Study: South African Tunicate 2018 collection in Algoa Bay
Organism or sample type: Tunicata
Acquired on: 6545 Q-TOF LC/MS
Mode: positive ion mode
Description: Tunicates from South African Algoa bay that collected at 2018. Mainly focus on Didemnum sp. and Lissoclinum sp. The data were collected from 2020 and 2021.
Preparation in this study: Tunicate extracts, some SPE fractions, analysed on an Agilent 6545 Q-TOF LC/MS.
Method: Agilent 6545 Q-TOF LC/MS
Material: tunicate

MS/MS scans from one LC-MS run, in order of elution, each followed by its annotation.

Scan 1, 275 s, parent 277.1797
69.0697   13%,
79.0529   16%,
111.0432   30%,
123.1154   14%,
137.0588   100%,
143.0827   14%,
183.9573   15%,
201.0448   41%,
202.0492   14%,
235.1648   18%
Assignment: Ion formula C17H25O3+; adduct and structure open.
Candidates for C17H24O3 [M+H]+, with the chance of each: shogaol, CCCCCC=CC(=O)CCc1ccc(O)c(OC)c1 (0.05) | 1-(4-hydroxy-3-methoxyphenyl)dec-5-en-4-one, CCCCC=CC(=O)CCCc1ccc(O)c(OC)c1 (0.04) | 1-(4-hydroxy-3-methoxyphenyl)dec-7-en-3-one, CCC=CCCCC(=O)CCc1ccc(O)c(OC)c1 (0.03) | not listed (0.88)
Fragment ions: 69.0697 = C5H9+ | 79.0529 = C6H7+ | 111.0432 = C6H7O2+ | 123.1154 = C9H15+ | 137.0588 = C8H9O2+

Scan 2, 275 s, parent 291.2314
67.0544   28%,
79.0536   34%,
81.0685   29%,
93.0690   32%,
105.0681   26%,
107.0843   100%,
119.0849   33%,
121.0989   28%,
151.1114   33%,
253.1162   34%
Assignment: Ion formula C19H31O2+; adduct and structure open. Possibly formed in the source.
Fragment ions: 67.0544 = C5H7+ | 79.0536 = C6H7+ | 93.0690 = C7H9+ | 107.0843 = C8H11+ | 119.0849 = C9H11+ | 151.1114 = C10H15O+

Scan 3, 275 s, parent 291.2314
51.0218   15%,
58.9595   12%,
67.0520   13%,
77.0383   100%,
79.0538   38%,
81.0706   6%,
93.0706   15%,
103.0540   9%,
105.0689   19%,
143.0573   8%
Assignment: Ion formula C19H31O2+; adduct and structure open. Possibly formed in the source.
Fragment ions: 51.0218 = C4H3+ | 77.0383 = C6H5+ | 79.0538 = C6H7+ | 103.0540 = C8H7+ | 105.0689 = C8H9+

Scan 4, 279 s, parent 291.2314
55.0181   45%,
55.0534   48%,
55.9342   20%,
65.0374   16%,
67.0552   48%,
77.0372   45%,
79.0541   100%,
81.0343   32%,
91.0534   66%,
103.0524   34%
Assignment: Ion formula C19H31O2+; adduct and structure open. Class: Fatty Acyls.
Fragment ions: 55.0181 = C3H3O+ | 55.0534 = C4H7+ | 65.0374 = C5H5+ | 79.0541 = C6H7+ | 91.0534 = C7H7+

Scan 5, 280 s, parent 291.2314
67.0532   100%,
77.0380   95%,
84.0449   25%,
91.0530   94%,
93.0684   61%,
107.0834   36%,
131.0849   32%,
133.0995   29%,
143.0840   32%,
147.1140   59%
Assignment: Ion formula C19H31O2+; adduct and structure open.
Candidates for C19H30O2 [M+H]+, with the chance of each: 4-Androstenediol, CC12CCC(O)C=C1CCC1C2CCC2(C)C(O)CCC12 (0.24) | 17beta-Hydroxy-2alpha-methyl-5alpha-estran-3-one, CC1CC2C(CCC3C2CCC2(C)C(O)CCC32)CC1=O (0.06) | not listed (0.70)
Fragment ions: 67.0532 = C5H7+ | 77.0380 = C6H5+ | 91.0530 = C7H7+ | 131.0849 = C10H11+

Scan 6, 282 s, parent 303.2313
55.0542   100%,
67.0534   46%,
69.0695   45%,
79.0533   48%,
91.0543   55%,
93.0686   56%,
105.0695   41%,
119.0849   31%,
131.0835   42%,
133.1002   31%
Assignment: Ion formula C20H31O2+; adduct and structure open.
Candidates for C20H30O2 [M+H]+, with the chance of each: Mibolerone, CC1CC2=CC(=O)CCC2C2CCC3(C)C(CCC3(C)O)C12 (0.32) | not listed (0.68)
Fragment ions: 55.0542 = C4H7+ | 67.0534 = C5H7+ | 69.0695 = C5H9+ | 79.0533 = C6H7+ | 91.0543 = C7H7+ | 93.0686 = C7H9+ | 105.0695 = C8H9+ | 119.0849 = C9H11+ | 133.1002 = C10H13+

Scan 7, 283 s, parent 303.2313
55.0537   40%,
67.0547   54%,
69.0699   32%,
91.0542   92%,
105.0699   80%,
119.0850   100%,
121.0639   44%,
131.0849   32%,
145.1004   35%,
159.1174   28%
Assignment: Ion formula C20H31O2+; adduct and structure open.
Fragment ions: 55.0537 = C4H7+ | 67.0547 = C5H7+ | 69.0699 = C5H9+ | 91.0542 = C7H7+ | 105.0699 = C8H9+ | 119.0850 = C9H11+ | 121.0639 = C8H9O+ | 131.0849 = C10H11+ | 145.1004 = C11H13+

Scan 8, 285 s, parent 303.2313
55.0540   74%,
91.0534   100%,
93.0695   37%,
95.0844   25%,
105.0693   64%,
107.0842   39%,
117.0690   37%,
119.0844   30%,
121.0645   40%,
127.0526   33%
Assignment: Ion formula C20H31O2+; adduct and structure open.
Candidates for C20H30O2 [M+H]+, with the chance of each: Stenbolone, CC1=CC2(C)C(CCC3C2CCC2(C)C(O)CCC32)CC1=O (0.09) | Metenolone, CC1=CC(=O)CC2CCC3C4CCC(O)C4(C)CCC3C12C (0.05) | Methyl-1-testosterone, CC12C=CC(=O)CC1CCC1C2CCC2(C)C1CCC2(C)O (0.03) | not listed (0.83)
Fragment ions: 55.0540 = C4H7+ | 91.0534 = C7H7+ | 93.0695 = C7H9+ | 95.0844 = C7H11+ | 105.0693 = C8H9+ | 107.0842 = C8H11+ | 117.0690 = C9H9+ | 119.0844 = C9H11+ | 121.0645 = C8H9O+

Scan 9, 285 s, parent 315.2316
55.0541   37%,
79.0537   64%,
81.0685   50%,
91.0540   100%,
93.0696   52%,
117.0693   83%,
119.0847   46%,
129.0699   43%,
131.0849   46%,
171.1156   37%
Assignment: Ion formula C21H31O2+; adduct and structure open.
Fragment ions: 55.0541 = C4H7+ | 79.0537 = C6H7+ | 91.0540 = C7H7+ | 93.0696 = C7H9+ | 117.0693 = C9H9+ | 119.0847 = C9H11+ | 129.0699 = C10H9+ | 131.0849 = C10H11+ | 171.1156 = C13H15+

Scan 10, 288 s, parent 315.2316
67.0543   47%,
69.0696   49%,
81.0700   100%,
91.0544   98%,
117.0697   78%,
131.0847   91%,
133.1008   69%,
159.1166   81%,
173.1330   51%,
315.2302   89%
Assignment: Ion formula C21H31O2+; adduct and structure open.
Fragment ions: 67.0543 = C5H7+ | 69.0696 = C5H9+ | 81.0700 = C6H9+ | 91.0544 = C7H7+ | 117.0697 = C9H9+ | 131.0847 = C10H11+ | 133.1008 = C10H13+ | 159.1166 = C12H15+ | 315.2302 = C21H31O2+ (precursor)

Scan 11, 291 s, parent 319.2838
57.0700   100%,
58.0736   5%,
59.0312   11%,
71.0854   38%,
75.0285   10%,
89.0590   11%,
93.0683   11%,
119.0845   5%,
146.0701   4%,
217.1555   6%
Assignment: Likely formula C18H38O4 ([M+H]+, ion C18H39O4+).
Candidates for C18H38O4 [M+H]+, with the chance of each: Triethylene Glycol Monododecyl Ether, CCCCCCCCCCCCOCCOCCOCCO (0.30) | not listed (0.70)
Fragment ions: 57.0700 = C4H9+ | 71.0854 = C5H11+ | 119.0845 = C9H11+

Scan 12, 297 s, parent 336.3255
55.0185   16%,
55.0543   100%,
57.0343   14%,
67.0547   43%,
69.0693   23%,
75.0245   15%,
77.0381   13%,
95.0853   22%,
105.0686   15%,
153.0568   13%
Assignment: Ion formula C22H42NO+; adduct and structure open.
Fragment ions: 55.0185 = C3H3O+ | 55.0543 = C4H7+ | 67.0547 = C5H7+ | 69.0693 = C5H9+ | 77.0381 = C6H5+ | 95.0853 = C7H11+ | 105.0686 = C8H9+

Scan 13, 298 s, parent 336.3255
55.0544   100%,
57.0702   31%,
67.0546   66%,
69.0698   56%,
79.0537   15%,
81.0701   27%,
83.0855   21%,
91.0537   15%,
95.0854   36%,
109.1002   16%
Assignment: Ion formula C22H42NO+; adduct and structure open.
Fragment ions: 55.0544 = C4H7+ | 57.0702 = C4H9+ | 67.0546 = C5H7+ | 69.0698 = C5H9+ | 79.0537 = C6H7+ | 81.0701 = C6H9+ | 83.0855 = C6H11+ | 91.0537 = C7H7+ | 95.0854 = C7H11+ | 109.1002 = C8H13+

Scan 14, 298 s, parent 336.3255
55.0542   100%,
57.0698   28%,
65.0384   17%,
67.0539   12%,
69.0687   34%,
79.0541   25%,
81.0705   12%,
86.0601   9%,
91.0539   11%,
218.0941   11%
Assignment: Ion formula C22H42NO+; adduct and structure open.
Fragment ions: 55.0542 = C4H7+ | 57.0698 = C4H9+ | 65.0384 = C5H5+ | 67.0539 = C5H7+ | 69.0687 = C5H9+ | 79.0541 = C6H7+ | 81.0705 = C6H9+ | 86.0601 = C4H8NO+ | 91.0539 = C7H7+

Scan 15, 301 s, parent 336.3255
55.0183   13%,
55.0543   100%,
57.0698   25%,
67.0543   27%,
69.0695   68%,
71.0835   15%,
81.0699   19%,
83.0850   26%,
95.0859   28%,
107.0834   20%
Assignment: Ion formula C22H42NO+; adduct and structure open.
Fragment ions: 55.0183 = C3H3O+ | 55.0543 = C4H7+ | 57.0698 = C4H9+ | 67.0543 = C5H7+ | 69.0695 = C5H9+ | 81.0699 = C6H9+ | 83.0850 = C6H11+ | 95.0859 = C7H11+

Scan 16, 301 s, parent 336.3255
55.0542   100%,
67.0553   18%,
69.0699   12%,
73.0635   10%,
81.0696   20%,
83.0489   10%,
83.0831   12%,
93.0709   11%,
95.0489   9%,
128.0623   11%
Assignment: Ion formula C22H42NO+; adduct and structure open.
Fragment ions: 55.0542 = C4H7+ | 69.0699 = C5H9+ | 81.0696 = C6H9+ | 83.0489 = C5H7O+ | 95.0489 = C6H7O+

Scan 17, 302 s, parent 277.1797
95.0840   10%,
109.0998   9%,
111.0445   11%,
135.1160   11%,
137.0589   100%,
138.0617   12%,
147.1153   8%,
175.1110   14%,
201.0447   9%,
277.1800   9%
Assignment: Ion formula C17H25O3+; adduct and structure open.
Fragment ions: 109.0998 = C8H13+ | 111.0445 = C6H7O2+ | 135.1160 = C10H15+ | 137.0589 = C8H9O2+ | 175.1110 = C12H15O+ | 277.1800 = C17H25O3+ (precursor)

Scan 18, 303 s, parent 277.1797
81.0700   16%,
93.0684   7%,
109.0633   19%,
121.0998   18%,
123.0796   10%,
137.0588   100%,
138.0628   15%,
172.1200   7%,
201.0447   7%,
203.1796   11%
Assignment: Ion formula C17H25O3+; adduct and structure open.
Fragment ions: 81.0700 = C6H9+ | 121.0998 = C9H13+ | 123.0796 = C8H11O+ | 137.0588 = C8H9O2+ | 203.1796 = C15H23+ (loss of C2H2O3)

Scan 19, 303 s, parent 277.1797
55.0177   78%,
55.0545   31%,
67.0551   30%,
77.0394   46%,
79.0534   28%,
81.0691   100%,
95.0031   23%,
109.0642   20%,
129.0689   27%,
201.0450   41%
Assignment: Ion formula C17H25O3+; adduct and structure open.
Fragment ions: 55.0177 = C3H3O+ | 55.0545 = C4H7+ | 79.0534 = C6H7+ | 81.0691 = C6H9+ | 109.0642 = C7H9O+ | 129.0689 = C10H9+

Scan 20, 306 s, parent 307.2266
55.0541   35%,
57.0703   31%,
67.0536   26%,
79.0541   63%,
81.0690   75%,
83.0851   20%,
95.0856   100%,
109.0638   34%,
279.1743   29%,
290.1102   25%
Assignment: Ion formula C19H31O3+; adduct and structure open.
Candidates for C19H30O3 [M+H]+, with the chance of each: Oxandrolone, CC12COC(=O)CC1CCC1C2CCC2(C)C1CCC2(C)O (0.24) | Dictyopyrone A, CC=CCCCCCCCCC(=O)C1=C(C)CC(C)OC1=O (0.05) | not listed (0.71)
Fragment ions: 55.0541 = C4H7+ | 57.0703 = C4H9+ | 67.0536 = C5H7+ | 79.0541 = C6H7+ | 81.0690 = C6H9+ | 83.0851 = C6H11+ | 95.0856 = C7H11+ | 109.0638 = C7H9O+

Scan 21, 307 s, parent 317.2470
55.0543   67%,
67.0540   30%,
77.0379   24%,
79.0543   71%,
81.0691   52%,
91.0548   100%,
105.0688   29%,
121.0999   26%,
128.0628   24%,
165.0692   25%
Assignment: Ion formula C21H33O2+; adduct and structure open.
Fragment ions: 55.0543 = C4H7+ | 67.0540 = C5H7+ | 77.0379 = C6H5+ | 79.0543 = C6H7+ | 81.0691 = C6H9+ | 91.0548 = C7H7+ | 105.0688 = C8H9+ | 121.0999 = C9H13+

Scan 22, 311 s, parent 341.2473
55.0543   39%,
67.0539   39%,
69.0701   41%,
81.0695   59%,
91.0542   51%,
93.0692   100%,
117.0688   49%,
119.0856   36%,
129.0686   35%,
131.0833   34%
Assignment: Ion formula C23H33O2+; adduct and structure open.
Fragment ions: 55.0543 = C4H7+ | 67.0539 = C5H7+ | 69.0701 = C5H9+ | 81.0695 = C6H9+ | 91.0542 = C7H7+ | 93.0692 = C7H9+ | 117.0688 = C9H9+ | 119.0856 = C9H11+ | 129.0686 = C10H9+

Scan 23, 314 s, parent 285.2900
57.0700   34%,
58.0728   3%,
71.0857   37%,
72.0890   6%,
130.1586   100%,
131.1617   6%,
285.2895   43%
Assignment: Likely formula C17H36N2O ([M+H]+, ion C17H37N2O+).
Candidates for C17H36N2O [M+H]+, with the chance of each: 1,3-dioctylurea, CCCCCCCCNC(=O)NCCCCCCCC (0.17) | not listed (0.83)
Fragment ions: 57.0700 = C4H9+ | 71.0857 = C5H11+ | 130.1586 = C8H20N+ | 285.2895 = C17H37N2O+ (precursor)

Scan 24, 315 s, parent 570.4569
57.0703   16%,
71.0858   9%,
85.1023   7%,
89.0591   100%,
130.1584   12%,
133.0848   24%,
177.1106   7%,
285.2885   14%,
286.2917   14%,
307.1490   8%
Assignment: Likely formula C29H60O9 ([M+NH4]+, ion C29H64NO9+).
Candidates for C29H60O9 [M+NH4]+, with the chance of each: CCCCCCCCCCCCCOCCOCCOCCOCCOCCOCCOCCOCCO (0.54) | CC(C)CCCCCCCCCCOCCOCCOCCOCCOCCOCCOCCOCCO (0.05) | CCCCCCCCCCCC(C)OCCOCCOCCOCCOCCOCCOCCOCCO (0.04) | not listed (0.37)
Fragment ions: 57.0703 = C4H9+ | 71.0858 = C5H11+ | 89.0591 = C4H9O2+ | 133.0848 = C6H13O3+ | 177.1106 = C8H17O4+

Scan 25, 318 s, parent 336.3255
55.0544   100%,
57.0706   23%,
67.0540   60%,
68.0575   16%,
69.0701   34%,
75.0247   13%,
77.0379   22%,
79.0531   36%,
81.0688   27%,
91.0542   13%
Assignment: Ion formula C22H42NO+; adduct and structure open.
Fragment ions: 55.0544 = C4H7+ | 57.0706 = C4H9+ | 67.0540 = C5H7+ | 69.0701 = C5H9+ | 77.0379 = C6H5+ | 79.0531 = C6H7+ | 81.0688 = C6H9+ | 91.0542 = C7H7+

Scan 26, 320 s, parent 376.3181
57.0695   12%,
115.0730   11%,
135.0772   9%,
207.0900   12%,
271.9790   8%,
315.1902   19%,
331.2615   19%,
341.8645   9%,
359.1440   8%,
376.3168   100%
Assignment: Not annotated.

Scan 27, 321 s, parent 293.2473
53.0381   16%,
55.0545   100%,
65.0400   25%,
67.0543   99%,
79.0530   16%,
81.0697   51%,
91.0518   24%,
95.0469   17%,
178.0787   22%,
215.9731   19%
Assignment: Ion formula C19H33O2+; adduct and structure open.
Candidates for C19H36O4 [M+H-2H2O]+, with the chance of each: Avocadene 1-acetate, C=CCCCCCCCCCCCC(O)CC(O)COC(C)=O (0.07) | not listed (0.93)
Fragment ions: 53.0381 = C4H5+ | 55.0545 = C4H7+ | 67.0543 = C5H7+ | 79.0530 = C6H7+ | 81.0697 = C6H9+

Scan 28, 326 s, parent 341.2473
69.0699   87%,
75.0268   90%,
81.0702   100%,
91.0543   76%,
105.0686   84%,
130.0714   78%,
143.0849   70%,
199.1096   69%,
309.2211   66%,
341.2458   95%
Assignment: Ion formula C23H33O2+; adduct and structure open.
Fragment ions: 69.0699 = C5H9+ | 81.0702 = C6H9+ | 91.0543 = C7H7+ | 105.0686 = C8H9+ | 143.0849 = C11H11+ | 309.2211 = C22H29O+ (loss of CH4O) | 341.2458 = C23H33O2+ (precursor)

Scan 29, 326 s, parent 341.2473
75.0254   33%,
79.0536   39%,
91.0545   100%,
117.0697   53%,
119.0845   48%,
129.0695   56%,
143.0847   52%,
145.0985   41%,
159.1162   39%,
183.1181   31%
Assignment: Ion formula C23H33O2+; adduct and structure open.
Fragment ions: 79.0536 = C6H7+ | 91.0545 = C7H7+ | 117.0697 = C9H9+ | 119.0845 = C9H11+ | 129.0695 = C10H9+ | 143.0847 = C11H11+ | 159.1162 = C12H15+

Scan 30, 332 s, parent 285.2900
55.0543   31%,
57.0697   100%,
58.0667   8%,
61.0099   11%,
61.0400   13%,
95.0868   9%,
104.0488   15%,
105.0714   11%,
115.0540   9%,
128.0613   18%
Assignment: Ion formula C17H37N2O+; adduct and structure open.
Fragment ions: 55.0543 = C4H7+ | 57.0697 = C4H9+

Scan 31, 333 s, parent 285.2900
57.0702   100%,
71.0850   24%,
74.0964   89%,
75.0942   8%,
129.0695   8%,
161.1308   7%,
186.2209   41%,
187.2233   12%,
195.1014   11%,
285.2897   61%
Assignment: Likely formula C17H36N2O ([M+H]+, ion C17H37N2O+).
Candidates for C17H36N2O [M+H]+, with the chance of each: 1-butyl-3-dodecylurea, CCCCCCCCCCCCNC(=O)NCCCC (0.19) | not listed (0.81)
Fragment ions: 57.0702 = C4H9+ | 71.0850 = C5H11+ | 74.0964 = C4H12N+ | 186.2209 = C12H28N+ (loss of C5H9NO) | 285.2897 = C17H37N2O+ (precursor)

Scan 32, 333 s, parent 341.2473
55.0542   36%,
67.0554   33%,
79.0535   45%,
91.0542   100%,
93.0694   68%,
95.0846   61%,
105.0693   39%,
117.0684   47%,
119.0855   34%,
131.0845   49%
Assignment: Ion formula C23H33O2+; adduct and structure open.
Fragment ions: 55.0542 = C4H7+ | 79.0535 = C6H7+ | 91.0542 = C7H7+ | 93.0694 = C7H9+ | 95.0846 = C7H11+ | 105.0693 = C8H9+ | 119.0855 = C9H11+ | 131.0845 = C10H11+

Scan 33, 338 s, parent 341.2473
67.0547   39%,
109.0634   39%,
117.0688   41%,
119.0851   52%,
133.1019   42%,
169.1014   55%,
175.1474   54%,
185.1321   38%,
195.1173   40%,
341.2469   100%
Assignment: Ion formula C23H33O2+; adduct and structure open.
Fragment ions: 67.0547 = C5H7+ | 109.0634 = C7H9O+ | 117.0688 = C9H9+ | 119.0851 = C9H11+ | 169.1014 = C13H13+ | 175.1474 = C13H19+ | 185.1321 = C14H17+ | 341.2469 = C23H33O2+ (precursor)

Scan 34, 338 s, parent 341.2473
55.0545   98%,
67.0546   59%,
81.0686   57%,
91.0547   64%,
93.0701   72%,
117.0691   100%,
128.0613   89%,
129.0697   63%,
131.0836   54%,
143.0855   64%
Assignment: Ion formula C23H33O2+; adduct and structure open.
Fragment ions: 55.0545 = C4H7+ | 67.0546 = C5H7+ | 91.0547 = C7H7+ | 93.0701 = C7H9+ | 117.0691 = C9H9+ | 128.0613 = C10H8+• | 129.0697 = C10H9+ | 143.0855 = C11H11+

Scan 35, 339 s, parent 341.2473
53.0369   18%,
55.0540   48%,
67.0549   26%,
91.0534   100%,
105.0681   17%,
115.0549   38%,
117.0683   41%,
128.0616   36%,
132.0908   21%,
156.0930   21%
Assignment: Ion formula C23H33O2+; adduct and structure open.
Fragment ions: 55.0540 = C4H7+ | 67.0549 = C5H7+ | 91.0534 = C7H7+ | 128.0616 = C10H8+• | 156.0930 = C12H12+•

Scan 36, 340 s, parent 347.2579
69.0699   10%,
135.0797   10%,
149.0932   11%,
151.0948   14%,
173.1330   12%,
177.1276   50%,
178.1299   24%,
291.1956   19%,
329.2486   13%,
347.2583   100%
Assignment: Ion formula C22H35O3+; adduct and structure open.
Candidates for C22H36O4 [M+H-H2O]+, with the chance of each: Ciprostene (calcium salt), CCCCCC(O)C=CC1C(O)CC2(C)CC(=CCCCC(=O)O)CC12 (0.19) | not listed (0.81)
Fragment ions: 69.0699 = C5H9+ | 135.0797 = C9H11O+ | 177.1276 = C12H17O+ | 291.1956 = C18H27O3+ (loss of C4H8) | 347.2583 = C22H35O3+ (precursor)

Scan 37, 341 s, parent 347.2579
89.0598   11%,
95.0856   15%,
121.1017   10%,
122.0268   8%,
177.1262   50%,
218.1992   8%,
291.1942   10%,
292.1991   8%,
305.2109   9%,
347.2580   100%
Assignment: Ion formula C22H35O3+; adduct and structure open.
Candidates for C22H34O3 [M+H]+, with the chance of each: Volemolide, COC12CCC3(C)C(CCC3C(C)C=CC(C)C(C)C)C1=CC(=O)O2 (0.18) | not listed (0.82)
Fragment ions: 95.0856 = C7H11+ | 121.1017 = C9H13+ | 177.1262 = C12H17O+ | 291.1942 = C18H27O3+ (loss of C4H8) | 305.2109 = C19H29O3+ (loss of C3H6) | 347.2580 = C22H35O3+ (precursor)

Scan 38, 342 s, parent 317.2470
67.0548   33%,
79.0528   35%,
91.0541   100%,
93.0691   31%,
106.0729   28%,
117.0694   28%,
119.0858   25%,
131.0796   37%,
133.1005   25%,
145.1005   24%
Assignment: Ion formula C21H33O2+; adduct and structure open.
Candidates for C21H32O2 [M+H]+, with the chance of each: 5beta-pregnan-3,20-dione, CC(=O)C1CCC2C3CCC4CC(=O)CCC4(C)C3CCC12C (0.23) | 20-hydroxypregn-4-en-3-one, CC(O)C1CCC2C3CCC4=CC(=O)CCC4(C)C3CCC12C (0.12) | Norboletone, CCC1(O)CCC2C3CCC4=CC(=O)CCC4C3CCC21CC (0.04) | not listed (0.61)
Fragment ions: 67.0548 = C5H7+ | 91.0541 = C7H7+ | 93.0691 = C7H9+ | 117.0694 = C9H9+ | 119.0858 = C9H11+ | 133.1005 = C10H13+ | 145.1005 = C11H13+
